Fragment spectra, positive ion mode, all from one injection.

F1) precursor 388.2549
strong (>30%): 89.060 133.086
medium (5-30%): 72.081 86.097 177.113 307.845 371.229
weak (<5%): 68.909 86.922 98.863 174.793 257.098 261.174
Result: The ion is C16H38NO9+. Likely class: Organooxygen compounds. Retention time: 147 s.
Peaks:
89.060: C4H9O2+
133.086: C6H13O3+
177.113: C8H17O4+
371.229: C16H35O9+

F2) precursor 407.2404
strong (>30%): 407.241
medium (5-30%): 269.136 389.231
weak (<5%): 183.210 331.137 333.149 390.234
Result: Ion C21H36NaO6+, likely [M+Na]+ of C21H36O6; structure open. Retention time: 354 s.
Peaks:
269.136: C12H22NaO5+
389.231: C21H34NaO5+
407.241: C21H36NaO6+ (precursor)

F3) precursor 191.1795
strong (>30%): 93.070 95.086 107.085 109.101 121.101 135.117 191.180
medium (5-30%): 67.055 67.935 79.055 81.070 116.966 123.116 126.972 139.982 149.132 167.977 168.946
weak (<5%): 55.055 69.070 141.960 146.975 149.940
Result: The ion is C14H23+. Retention time: 382 s.
Peaks:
67.055: C5H7+
69.070: C5H9+
79.055: C6H7+
81.070: C6H9+
93.070: C7H9+
95.086: C7H11+
107.085: C8H11+
109.101: C8H13+
121.101: C9H13+
123.116: C9H15+
135.117: C10H15+
149.132: C11H17+
191.180: C14H23+ (precursor)

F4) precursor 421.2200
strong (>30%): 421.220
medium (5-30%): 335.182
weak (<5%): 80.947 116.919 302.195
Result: The ion is C21H34NaO7+. Retention time: 268 s.
Peaks:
335.182: C17H28NaO5+
421.220: C21H34NaO7+ (precursor)

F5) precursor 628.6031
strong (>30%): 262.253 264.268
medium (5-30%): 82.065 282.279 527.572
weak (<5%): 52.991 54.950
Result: [M+H-H2O]+ of Cer 42:3;O2, C42H79NO3 (rule-based lipid annotation). Only the total of carbons and double bonds is known. Retention time: 582 s.
Peaks:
82.065: C5H8N+
262.253: C18H32N+
264.268: C18H34N+
282.279: C18H36NO+

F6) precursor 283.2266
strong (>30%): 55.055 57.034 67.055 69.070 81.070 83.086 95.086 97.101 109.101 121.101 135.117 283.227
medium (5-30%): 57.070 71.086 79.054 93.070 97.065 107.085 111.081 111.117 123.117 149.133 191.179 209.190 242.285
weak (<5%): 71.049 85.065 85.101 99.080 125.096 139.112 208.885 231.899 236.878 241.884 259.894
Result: The ion is C17H31O3+. Likely class: Glycerolipids. Retention time: 380 s.
Peaks:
55.055: C4H7+
57.034: C3H5O+
57.070: C4H9+
67.055: C5H7+
69.070: C5H9+
71.086: C5H11+
79.054: C6H7+
81.070: C6H9+
83.086: C6H11+
93.070: C7H9+
95.086: C7H11+
97.065: C6H9O+
97.101: C7H13+
107.085: C8H11+
109.101: C8H13+
111.081: C7H11O+
111.117: C8H15+
121.101: C9H13+
123.117: C9H15+
135.117: C10H15+
149.133: C11H17+
191.179: C14H23+
209.190: C14H25O+
283.227: C17H31O3+ (precursor)

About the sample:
Sample origin: Mus musculus
Acquired on: Q Exactive
Study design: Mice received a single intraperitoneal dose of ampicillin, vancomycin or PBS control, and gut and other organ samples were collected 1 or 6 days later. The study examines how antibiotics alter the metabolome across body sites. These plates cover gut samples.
Extract: methanol-water (1:1)
Method: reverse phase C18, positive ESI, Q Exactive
Dataset: ABX 3D Mouse Plates 1-16
MassIVE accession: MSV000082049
